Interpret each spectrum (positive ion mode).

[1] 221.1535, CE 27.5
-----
55.055(7.7) "C4H7+"
69.071(15.6) "C5H9+"
79.055(7.0) "C6H7+"
81.071(10.8) "C6H9+"
91.055(10.9) "C7H7+"
93.071(11.8) "C7H9+"
95.086(12.1) "C7H11+"
105.070(36.3) "C8H9+"
107.086(20.5) "C8H11+"
119.086(95.2) "C9H11+"
121.101(24.2) "C9H13+"
123.081(12.8) "C8H11O+"
133.101(44.8) "C10H13+"
135.117(7.7) "C10H15+"
147.117(26.3) "C11H15+"
159.117(8.4) "C12H15+"
161.097(11.3) "C11H13O+"
161.133(100.0) "C12H17+"
165.091(27.8) "C10H13O2+"
175.148(16.8) "C13H19+"
203.143(20.8) "C14H19O+"
221.153(62.9) "precursor"
-----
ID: Level 3: related to the [M+H-H2O]+ ion of Walleminone, C=C1CC(O)C(O)C(C)C(=O)CC2C1CC2(C)C, with -CH2 (-14.0157 Da). That gives C14H21O2+. Treat the relationship as a lead only.

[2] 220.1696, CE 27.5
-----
118.065(12.0) "C8H8N+"
132.081(2.5) "C9H10N+"
133.089(1.5)
134.096(0.9)
146.096(3.4) "C10H12N+"
162.091(6.3) "C10H12NO+"
176.108(4.5) "C11H14NO+"
176.143(29.6) "C12H18N+"
177.115(1.6)
190.122(3.4) "C12H16NO+"
202.159(0.9)
220.169(100.0) "precursor"
-----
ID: C14H22NO+; most likely C14H21NO as [M+H]+. No structure assigned.
Chance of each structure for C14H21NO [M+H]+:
4-(4-butylphenyl)morpholine, CCCCc1ccc(N2CCOCC2)cc1 (14%)
4-[4-(2-methylpropyl)phenyl]morpholine, CC(C)Cc1ccc(N2CCOCC2)cc1 (5%)
4-[3-(2-methylpropyl)phenyl]morpholine, CC(C)Cc1cccc(N2CCOCC2)c1 (4%)
other (77%)

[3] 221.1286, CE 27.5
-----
56.050(5.7) "C3H6N+"
84.045(47.6) "C4H6NO+"
93.070(5.0) "C7H9+"
121.065(100.0) "C8H9O+"
138.091(15.4) "C8H12NO+"
158.060(3.5)
175.087(4.5) "C10H11N2O+"
221.129(3.8) "precursor"
-----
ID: Composition C12H17N2O2+; not identified further.

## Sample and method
Organism listed for the study: Leonurus japonicus
Instrument: Q Exactive
Data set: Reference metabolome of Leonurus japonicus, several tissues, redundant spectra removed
